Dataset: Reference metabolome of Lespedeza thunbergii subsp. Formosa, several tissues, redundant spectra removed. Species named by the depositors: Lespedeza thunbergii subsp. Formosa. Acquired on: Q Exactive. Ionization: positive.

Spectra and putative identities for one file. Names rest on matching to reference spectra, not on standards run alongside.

{"id": "F1", "precMz": 219.1014, "chargeState": "1+", "collisionEnergy": 27.5, "peaks": [[91.055, 78, "C7H7+"], [98.976, 42], [105.070, 35, "C8H9+"], [115.054, 79, "C9H7+"], [121.101, 39, "C9H13+"], [128.062, 64], [129.070, 323, "C10H9+"], [131.049, 58, "C9H7O+"], [131.086, 334, "C10H11+"], [133.101, 73, "C10H13+"], [141.070, 295, "C11H9+"], [144.057, 44], [145.065, 65, "C10H9O+"], [157.065, 180, "C11H9O+"], [158.073, 176, "C11H10O+•"], [159.080, 215, "C11H11O+"], [160.052, 46], [169.065, 115, "C12H9O+"], [170.073, 60], [173.060, 50, "C11H9O2+"], [174.068, 604, "C11H10O2+•"], [175.075, 108, "C11H11O2+"], [186.068, 162, "C12H10O2+•"], [188.083, 35], [189.091, 815, "C12H13O2+"], [191.107, 69, "C12H15O2+"], [201.091, 338, "C13H13O2+"], [219.101, 1000, "C13H15O3+ precursor"]]}
Call: Composition C13H15O3+; not identified further. Confidence 1.00.

{"id": "F2", "precMz": 219.1014, "chargeState": "1+", "collisionEnergy": 27.5, "peaks": [[91.055, 144, "C7H7+"], [105.070, 64, "C8H9+"], [115.054, 59, "C9H7+"], [119.086, 34, "C9H11+"], [128.062, 58], [129.070, 282, "C10H9+"], [131.049, 54, "C9H7O+"], [131.086, 267, "C10H11+"], [133.101, 79, "C10H13+"], [141.070, 235, "C11H9+"], [144.057, 48], [145.065, 55, "C10H9O+"], [157.065, 150, "C11H9O+"], [158.073, 162, "C11H10O+•"], [159.081, 205, "C11H11O+"], [160.052, 40], [161.096, 38, "C11H13O+"], [169.065, 110, "C12H9O+"], [170.072, 47], [173.060, 46, "C11H9O2+"], [174.068, 554, "C11H10O2+•"], [175.075, 85, "C11H11O2+"], [186.068, 128, "C12H10O2+•"], [189.091, 711, "C12H13O2+"], [191.107, 67, "C12H15O2+"], [201.091, 317, "C13H13O2+"], [203.143, 58], [219.101, 1000, "C13H15O3+ precursor"]]}
Call: Composition C13H15O3+; not identified further. Confidence 1.00.

{"id": "F3", "precMz": 220.1179, "chargeState": "1+", "collisionEnergy": 27.5, "peaks": [[57.071, 51, "C4H9+"], [59.050, 44, "C3H7O+"], [67.055, 48, "C5H7+"], [69.071, 45, "C5H9+"], [70.030, 58, "C3H4NO+"], [72.045, 143, "C3H6NO+"], [73.029, 40, "C3H5O2+"], [85.065, 98, "C5H9O+"], [90.055, 1000, "C3H8NO2+"], [95.050, 53, "C6H7O+"], [98.024, 146, "C4H4NO2+"], [100.040, 28, "C4H6NO2+"], [103.076, 78, "C5H11O2+ (piece *C(O)C(C)(C)CO)"], [113.060, 32, "C6H9O2+"], [116.035, 131, "C4H6NO3+ (piece *C(=O)NCCC(=O)O)"], [124.076, 182, "C7H10NO+"], [142.086, 76, "C7H12NO2+"], [160.097, 22, "C7H14NO3+ (piece *CNC(=O)C(O)C(C)(C)CO)"], [166.086, 25, "C9H12NO2+"], [174.113, 32, "C8H16NO3+"], [184.097, 211, "C9H14NO3+"], [202.107, 325, "C9H16NO4+"], [220.118, 473, "C9H18NO5+ precursor"]]}
Call: Putatively pantothenic acid (C9H17NO5, [M+H]+): CC(C)(CO)C(O)C(=O)NCCC(=O)O Regioisomers cannot be ruled out by MS2. Belongs to Organooxygen compounds.

{"id": "F4", "precMz": 220.1179, "chargeState": "1+", "collisionEnergy": 27.5, "peaks": [[56.966, 20], [57.071, 65, "C4H9+"], [59.050, 58, "C3H7O+"], [67.055, 67, "C5H7+"], [69.071, 58, "C5H9+"], [70.030, 51, "C3H4NO+"], [72.045, 123, "C3H6NO+"], [73.029, 48, "C3H5O2+"], [85.065, 97, "C5H9O+"], [87.081, 22, "C5H11O+"], [90.055, 1000, "C3H8NO2+"], [95.050, 77, "C6H7O+"], [96.081, 22, "C6H10N+"], [98.024, 116, "C4H4NO2+"], [100.040, 29, "C4H6NO2+"], [103.076, 80, "C5H11O2+ (piece *C(O)C(C)(C)CO)"], [113.060, 26, "C6H9O2+"], [116.034, 159, "C4H6NO3+ (piece *C(=O)NCCC(=O)O)"], [124.076, 158, "C7H10NO+"], [142.086, 73, "C7H12NO2+"], [166.086, 23, "C9H12NO2+"], [174.113, 23, "C8H16NO3+"], [184.097, 202, "C9H14NO3+"], [192.030, 33], [202.107, 307, "C9H16NO4+"], [204.146, 45], [205.159, 44], [220.118, 441, "C9H18NO5+ precursor"]]}
Call: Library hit: pantothenic acid; C9H17NO5; [M+H]+; CC(C)(CO)C(O)C(=O)NCCC(=O)O. Stereochemistry is not determined. Belongs to Organic oxygen compounds > Organooxygen compounds.

{"id": "F5", "precMz": 220.1694, "chargeState": "1+", "collisionEnergy": 27.5, "peaks": [[93.070, 5], [95.086, 5], [105.070, 6], [107.086, 6], [118.065, 70, "C8H8N+"], [119.086, 6], [121.102, 5], [132.081, 18, "C9H10N+"], [132.089, 5], [133.089, 10], [133.102, 5], [134.096, 6], [134.105, 5], [146.096, 22, "C10H12N+"], [162.091, 42, "C10H12NO+"], [175.072, 8], [176.108, 29, "C11H14NO+"], [176.143, 227, "C12H18N+"], [177.091, 20], [177.115, 13], [190.094, 8], [190.122, 23, "C12H16NO+"], [202.158, 6], [204.147, 11], [205.160, 11], [220.169, 1000, "C14H22NO+ precursor"]]}
Call: Likely formula C14H21NO ([M+H]+, ion C14H22NO+). Confidence 0.96.
Possible structures for C14H21NO [M+H]+ (probability): 4-(4-butylphenyl)morpholine, CCCCc1ccc(N2CCOCC2)cc1: 14%; 4-[4-(2-methylpropyl)phenyl]morpholine, CC(C)Cc1ccc(N2CCOCC2)cc1: 5%; 4-[3-(2-methylpropyl)phenyl]morpholine, CC(C)Cc1cccc(N2CCOCC2)c1: 4%; something else: 77%

{"id": "F6", "precMz": 221.1169, "chargeState": "1+", "collisionEnergy": 27.5, "peaks": [[117.070, 46, "C9H9+"], [162.067, 44], [175.075, 28], [177.091, 1000, "C11H13O2+"]]}
Call: Composition C13H17O3+; not identified further. Confidence 1.00.

{"id": "F7", "precMz": 221.1170, "chargeState": "1+", "collisionEnergy": 27.5, "peaks": [[81.071, 21], [105.070, 21], [117.070, 43, "C9H9+"], [162.067, 48], [175.075, 27], [177.091, 1000, "C11H13O2+"]]}
Call: Composition C13H17O3+; not identified further. Confidence 1.00.

{"id": "F8", "precMz": 221.1535, "chargeState": "1+", "collisionEnergy": 27.5, "peaks": [[55.019, 119, "C3H3O+"], [55.055, 133, "C4H7+"], [67.055, 170, "C5H7+"], [69.071, 172, "C5H9+"], [71.050, 122, "C4H7O+"], [79.055, 341, "C6H7+"], [81.071, 452, "C6H9+"], [91.055, 555, "C7H7+"], [93.070, 421, "C7H9+"], [95.086, 230, "C7H11+"], [105.070, 941, "C8H9+"], [107.086, 340, "C8H11+"], [109.102, 118, "C8H13+"], [117.070, 135, "C9H9+"], [119.086, 1000, "C9H11+"], [121.101, 151, "C9H13+"], [133.101, 313, "C10H13+"], [134.996, 212], [135.117, 212, "C10H15+"], [147.081, 260, "C10H11O+"], [147.117, 148, "C11H15+"], [159.117, 136, "C12H15+"], [161.096, 196, "C11H13O+"], [161.132, 939, "C12H17+"], [165.091, 116, "C10H13O2+"], [185.133, 187, "C14H17+"], [203.143, 362, "C14H19O+"], [221.154, 502, "C14H21O2+ precursor"]]}
Call: Composition C14H21O2+; not identified further. Confidence 1.00.

{"id": "F9", "precMz": 223.0742, "chargeState": "1+", "collisionEnergy": 27.5, "peaks": [[56.050, 377, "C3H6N+"], [90.034, 38], [99.000, 21], [126.011, 1000, "C6H5ClN+"], [223.074, 415, "C10H12ClN4+ precursor"]]}
Call: Likely formula C10H11ClN4 ([M+H]+, ion C10H12ClN4+). Likely class: Pyridines and derivatives. Confidence 0.86.
Possible structures for C10H11ClN4 [M+H]+ (probability): Acetamiprid, CC(=NC#N)N(C)Cc1ccc(Cl)nc1: 34%; N'-[(6-chloro-3-pyridinyl)methyl]-N-cyanopropanimidamide, CCC(=NCc1ccc(Cl)nc1)NC#N: 4%; something else: 62%

{"id": "F10", "precMz": 223.1328, "chargeState": "1+", "collisionEnergy": 27.5, "peaks": [[53.039, 458, "C4H5+"], [55.019, 112, "C3H3O+"], [55.055, 101, "C4H7+"], [67.055, 650, "C5H7+"], [69.071, 92, "C5H9+"], [79.055, 368, "C6H7+"], [81.034, 1000, "C5H5O+"], [81.071, 724, "C6H9+"], [83.050, 108, "C5H7O+"], [91.055, 229, "C7H7+"], [93.070, 408, "C7H9+"], [95.050, 233, "C6H7O+"], [95.086, 431, "C7H11+"], [105.070, 191, "C8H9+"], [107.049, 258, "C7H7O+"], [107.086, 184, "C8H11+"], [117.070, 163, "C9H9+"], [121.065, 155, "C8H9O+"], [121.101, 103, "C9H13+"], [123.081, 314, "C8H11O+"], [131.085, 128, "C10H11+"], [135.117, 230, "C10H15+"], [145.065, 182, "C10H9O+"], [149.023, 102], [159.117, 204, "C12H15+"], [163.112, 97, "C11H15O+"], [177.127, 92, "C12H17O+"], [187.112, 132, "C13H15O+"]]}
Call: Composition C13H19O3+; not identified further. Confidence 1.00.

{"id": "F11", "precMz": 223.1328, "chargeState": "1+", "collisionEnergy": 27.5, "peaks": [[53.039, 475, "C4H5+"], [55.019, 109, "C3H3O+"], [55.055, 143, "C4H7+"], [67.055, 639, "C5H7+"], [69.071, 119, "C5H9+"], [79.055, 448, "C6H7+"], [81.034, 1000, "C5H5O+"], [81.071, 805, "C6H9+"], [83.050, 158, "C5H7O+"], [91.055, 238, "C7H7+"], [93.070, 484, "C7H9+"], [95.050, 265, "C6H7O+"], [95.086, 467, "C7H11+"], [105.070, 225, "C8H9+"], [107.049, 317, "C7H7O+"], [107.086, 268, "C8H11+"], [117.070, 171, "C9H9+"], [121.065, 147, "C8H9O+"], [121.101, 122, "C9H13+"], [123.081, 320, "C8H11O+"], [131.086, 131, "C10H11+"], [135.117, 284, "C10H15+"], [145.065, 181, "C10H9O+"], [149.023, 214], [149.132, 113, "C11H17+"], [159.117, 173, "C12H15+"], [187.112, 124, "C13H15O+"], [223.131, 125, "C13H19O3+ precursor"]]}
Call: Composition C13H19O3+; not identified further. Confidence 1.00.

{"id": "F12", "precMz": 225.0756, "chargeState": "1+", "collisionEnergy": 27.5, "peaks": [[65.039, 33, "C5H5+"], [79.055, 27], [81.070, 43], [83.050, 26], [85.029, 110], [91.055, 426, "C7H7+ benzyl/tropylium"], [93.070, 26], [95.050, 49, "C6H7O+"], [107.049, 27, "C7H7O+"], [109.065, 25], [118.042, 60], [119.049, 468, "C8H7O+"], [119.086, 27], [123.117, 76], [132.020, 35], [137.060, 27], [147.044, 427, "C9H7O2+ coumaroyl acylium"], [149.023, 55, "C8H5O3+"], [164.047, 48], [175.039, 671, "C10H7O3+"], [179.070, 48, "C10H11O3+"], [183.065, 27, "C9H11O4+"], [189.127, 27], [192.042, 213, "C10H8O4+•"], [193.050, 38], [207.065, 1000, "C11H11O4+"], [207.138, 51], [225.074, 37, "C11H13O5+ precursor"]]}
Call: [M+H]+ of Sinapic acid (C11H12O5); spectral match. O=C(O)C=Cc1cc(OC)c(O)c(OC)c1. Belongs to Cinnamic acids and derivatives.

{"id": "F13", "precMz": 225.0909, "chargeState": "1+", "collisionEnergy": 27.5, "peaks": [[81.071, 20], [95.086, 20], [101.950, 104], [119.961, 57], [137.971, 83], [155.982, 40], [160.987, 78], [178.998, 53], [184.052, 1000, "C12H8O2+•"], [197.060, 173, "C13H9O2+"], [225.091, 157, "C15H13O2+ precursor"]]}
Call: Likely formula C15H12O2 ([M+H]+, ion C15H13O2+). Confidence 0.95.

{"id": "F14", "precMz": 225.1482, "chargeState": "1+", "collisionEnergy": 27.5, "peaks": [[57.071, 32], [67.055, 51, "C5H7+"], [79.055, 23], [81.071, 194, "C6H9+"], [85.029, 1000, "C4H5O2+"], [93.070, 42, "C7H9+"], [95.086, 153, "C7H11+"], [105.070, 25], [107.086, 30], [109.101, 119, "C8H13+"], [119.086, 34], [121.101, 51, "C9H13+"], [123.081, 44, "C8H11O+"], [123.117, 757, "C9H15+"], [125.060, 56, "C7H9O2+"], [147.080, 20], [147.116, 41, "C11H15+"], [149.096, 107, "C10H13O+"], [151.075, 29], [189.127, 60, "C13H17O+"], [207.138, 195, "C13H19O2+"], [225.148, 49, "C13H21O3+ precursor"]]}
Call: Composition C13H21O3+; not identified further. Confidence 1.00.

{"id": "F15", "precMz": 225.1483, "chargeState": "1+", "collisionEnergy": 27.5, "peaks": [[55.055, 411, "C4H7+"], [67.055, 313, "C5H7+"], [69.034, 1000, "C4H5O+"], [79.055, 281, "C6H7+"], [81.071, 581, "C6H9+"], [83.050, 389, "C5H7O+"], [91.055, 373, "C7H7+"], [93.070, 473, "C7H9+"], [95.050, 300, "C6H7O+"], [95.086, 406, "C7H11+"], [105.070, 622, "C8H9+"], [107.086, 261, "C8H11+"], [109.065, 404, "C7H9O+"], [109.101, 214, "C8H13+"], [119.086, 502, "C9H11+"], [121.101, 389, "C9H13+"], [123.081, 279, "C8H11O+"], [133.065, 257], [133.101, 753, "C10H13+"], [137.096, 564, "C9H13O+"], [139.112, 317, "C9H15O+"], [147.117, 408, "C11H15+"], [149.096, 227, "C10H13O+"], [151.112, 358, "C10H15O+"], [161.132, 282, "C12H17+"], [189.127, 423, "C13H17O+"], [207.138, 590, "C13H19O2+"], [225.148, 391, "C13H21O3+ precursor"]]}
Call: Likely formula C13H20O3 ([M+H]+, ion C13H21O3+). Confidence 0.99.

{"id": "F16", "precMz": 225.1484, "chargeState": "1+", "collisionEnergy": 27.5, "peaks": [[67.055, 266, "C5H7+"], [81.034, 264, "C5H5O+"], [81.071, 348, "C6H9+"], [83.050, 314, "C5H7O+"], [85.029, 469, "C4H5O2+"], [91.055, 368, "C7H7+"], [93.070, 322, "C7H9+"], [95.086, 544, "C7H11+"], [105.070, 407, "C8H9+"], [107.086, 430, "C8H11+"], [109.065, 424, "C7H9O+"], [109.102, 356, "C8H13+"], [119.086, 565, "C9H11+"], [121.101, 450, "C9H13+"], [123.081, 537, "C8H11O+"], [123.117, 370, "C9H15+"], [137.096, 820, "C9H13O+"], [147.117, 340, "C11H15+"], [149.096, 674, "C10H13O+"], [151.075, 287, "C9H11O2+"], [161.096, 281, "C11H13O+"], [161.133, 299, "C12H17+"], [163.112, 578, "C11H15O+"], [165.091, 1000, "C10H13O2+"], [189.127, 463, "C13H17O+"], [207.065, 266], [207.138, 677, "C13H19O2+"], [225.148, 470, "C13H21O3+ precursor"]]}
Call: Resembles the [M+H]+ spectrum of Walleminone (C=C1CC(O)C(O)C(C)C(=O)CC2C1CC2(C)C, m/z 253.1798); the precursor differs by -C2H4. Likely C13H20O3, observed as [M+H]+. The scaffold is a hypothesis.

{"id": "F17", "precMz": 227.0912, "chargeState": "1+", "collisionEnergy": 27.5, "peaks": [[69.034, 23], [79.055, 26], [93.070, 22], [95.050, 53, "C6H7O+"], [107.050, 52, "C7H7O+"], [107.086, 21], [121.065, 30], [123.044, 34], [124.052, 20], [149.060, 43, "C9H9O2+"], [167.070, 1000, "C9H11O3+"], [177.055, 53, "C10H9O3+"], [209.081, 44, "C11H13O4+"], [209.153, 20]]}
Call: Likely formula C11H14O5 ([M+H]+, ion C11H15O5+). Confidence 0.93.

{"id": "F18", "precMz": 227.0912, "chargeState": "1+", "collisionEnergy": 27.5, "peaks": [[55.055, 52, "C4H7+"], [56.966, 29], [69.034, 30], [69.071, 44, "C5H9+"], [73.029, 29], [79.055, 43, "C6H7+"], [91.055, 65, "C7H7+"], [93.070, 55, "C7H9+"], [95.050, 51, "C6H7O+"], [97.029, 33], [103.054, 58, "C8H7+"], [107.050, 48, "C7H7O+"], [119.019, 29], [121.065, 137, "C8H9O+"], [123.044, 73, "C7H7O2+"], [124.052, 34], [131.049, 56, "C9H7O+"], [137.060, 94, "C8H9O2+"], [140.046, 40], [149.060, 138, "C9H9O2+"], [153.041, 124], [154.025, 36], [159.044, 40, "C10H7O2+"], [167.070, 1000, "C9H11O3+"], [177.055, 288, "C10H9O3+"], [186.044, 30], [195.051, 44], [209.080, 90]]}
Call: Likely formula C11H14O5 ([M+H]+, ion C11H15O5+). Confidence 0.94.

{"id": "F19", "precMz": 227.1276, "chargeState": "1+", "collisionEnergy": 27.5, "peaks": [[67.055, 271], [71.050, 207], [79.055, 283, "C6H7+"], [81.071, 157, "C6H9+"], [85.065, 1000, "C5H9O+"], [91.055, 223, "C7H7+"], [93.070, 338, "C7H9+"], [95.050, 212, "C6H7O+"], [105.070, 191, "C8H9+"], [107.049, 123, "C7H7O+"], [107.086, 356, "C8H11+"], [109.065, 130, "C7H9O+"], [111.044, 105, "C6H7O2+"], [119.086, 206, "C9H11+"], [121.065, 158, "C8H9O+"], [121.101, 282, "C9H13+"], [131.086, 657, "C10H11+"], [133.101, 128], [145.101, 314, "C11H13+"], [149.096, 608, "C10H13O+"], [151.112, 358], [163.112, 274, "C11H15O+"], [165.091, 120, "C10H13O2+"], [167.070, 393, "C9H11O3+"], [167.107, 355, "C10H15O2+"], [191.107, 601, "C12H15O2+"], [209.117, 624, "C12H17O3+"], [227.128, 329, "C12H19O4+ precursor"]]}
Call: Formula C12H18O4, ion [M+H]+. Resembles 12-hydroxyjasmonic acid (O=C(O)CC1CCC(=O)C1CC=CCCO) but not peak for peak; possibly an isomer. Belongs to Fatty Acyls.

{"id": "F20", "precMz": 227.1639, "chargeState": "1+", "collisionEnergy": 27.5, "peaks": [[55.055, 208, "C4H7+"], [67.055, 162, "C5H7+"], [69.071, 264, "C5H9+"], [71.050, 370, "C4H7O+"], [81.070, 331, "C6H9+"], [85.065, 183, "C5H9O+"], [93.070, 365, "C7H9+"], [95.050, 617, "C6H7O+"], [95.086, 343, "C7H11+"], [97.065, 239, "C6H9O+"], [99.044, 354, "C5H7O2+"], [100.112, 243], [105.070, 248, "C8H9+"], [107.086, 495, "C8H11+"], [109.065, 181, "C7H9O+"], [109.101, 325, "C8H13+"], [121.101, 388, "C9H13+"], [123.117, 291, "C9H15+"], [133.101, 422, "C10H13+"], [135.117, 176, "C10H15+"], [149.133, 231, "C11H17+"], [153.091, 192, "C9H13O2+"], [167.071, 176], [169.086, 297, "C9H13O3+"], [173.132, 259, "C13H17+"], [191.143, 289, "C13H19O+"], [209.153, 309, "C13H21O2+"], [227.164, 1000, "C13H23O3+ precursor"]]}
Call: Likely formula C13H22O3 ([M+H]+, ion C13H23O3+). Confidence 0.92.

{"id": "F21", "precMz": 227.1640, "chargeState": "1+", "collisionEnergy": 27.5, "peaks": [[55.055, 160, "C4H7+"], [67.055, 187, "C5H7+"], [69.071, 248, "C5H9+"], [71.050, 310, "C4H7O+"], [81.071, 352, "C6H9+"], [85.065, 164, "C5H9O+"], [93.070, 373, "C7H9+"], [95.050, 794, "C6H7O+"], [95.086, 332, "C7H11+"], [97.065, 284, "C6H9O+"], [99.044, 284, "C5H7O2+"], [99.081, 160, "C6H11O+"], [105.070, 243, "C8H9+"], [107.086, 469, "C8H11+"], [109.065, 162, "C7H9O+"], [109.101, 281, "C8H13+"], [121.101, 366, "C9H13+"], [123.117, 324, "C9H15+"], [133.101, 400, "C10H13+"], [135.117, 184, "C10H15+"], [149.133, 232, "C11H17+"], [153.091, 250, "C9H13O2+"], [153.127, 174, "C10H17O+"], [169.086, 222, "C9H13O3+"], [173.133, 302, "C13H17+"], [191.143, 317, "C13H19O+"], [209.153, 372, "C13H21O2+"], [227.164, 1000, "C13H23O3+ precursor"]]}
Call: Likely formula C13H22O3 ([M+H]+, ion C13H23O3+). Confidence 0.92.

{"id": "F22", "precMz": 227.1640, "chargeState": "1+", "collisionEnergy": 27.5, "peaks": [[71.050, 248, "C4H7O+"], [81.070, 148, "C6H9+"], [85.065, 100, "C5H9O+"], [93.070, 187, "C7H9+"], [95.050, 1000, "C6H7O+"], [95.086, 158, "C7H11+"], [97.065, 214, "C6H9O+"], [99.044, 211, "C5H7O2+"], [99.081, 307, "C6H11O+"], [105.070, 86, "C8H9+"], [107.086, 221, "C8H11+"], [109.065, 193, "C7H9O+"], [109.102, 81, "C8H13+"], [119.086, 88, "C9H11+"], [121.101, 242, "C9H13+"], [125.096, 103, "C8H13O+"], [127.075, 162, "C7H11O2+"], [131.085, 81], [133.101, 330, "C10H13+"], [139.112, 121], [147.116, 86, "C11H15+"], [149.132, 92, "C11H17+"], [153.091, 363, "C9H13O2+"], [171.102, 188, "C9H15O3+"], [173.132, 198], [191.143, 142, "C13H19O+"], [209.153, 248, "C13H21O2+"], [227.164, 735, "C13H23O3+ precursor"]]}
Call: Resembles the [M+H]+ spectrum of Walleminone (C=C1CC(O)C(O)C(C)C(=O)CC2C1CC2(C)C, m/z 253.1798); the precursor differs by -C2H2. That gives C13H22O3 ([M+H]+). The scaffold is a hypothesis.
